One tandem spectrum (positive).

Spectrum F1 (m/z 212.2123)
[72.0812,0.424] [C4H10N+]; [83.0858,0.227] [C6H11+]; [88.0759,0.518]; [95.0856,0.216] [C7H11+]; [96.0808,0.487] [C6H10N+]; [97.1013,0.312] [C7H13+]; [98.0964,0.443] [C6H12N+]; [100.1121,0.498] [C6H14N+]; [102.0008,0.542]; [111.0441,0.237]; [126.1278,0.658] [C8H16N+]; [141.1386,0.933] [C8H17N2+]; [167.1545,0.755] [C10H19N2+]; [212.2120,1.000] [precursor]
Result: Composition C12H26N3+; not identified further. This ion alone may not settle the call. Confidence 0.97. Retention 4.4 min.

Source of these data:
Organism or sample type: Homo sapiens
Mass spectrometer: Q Exactive
Sample: material: human milk
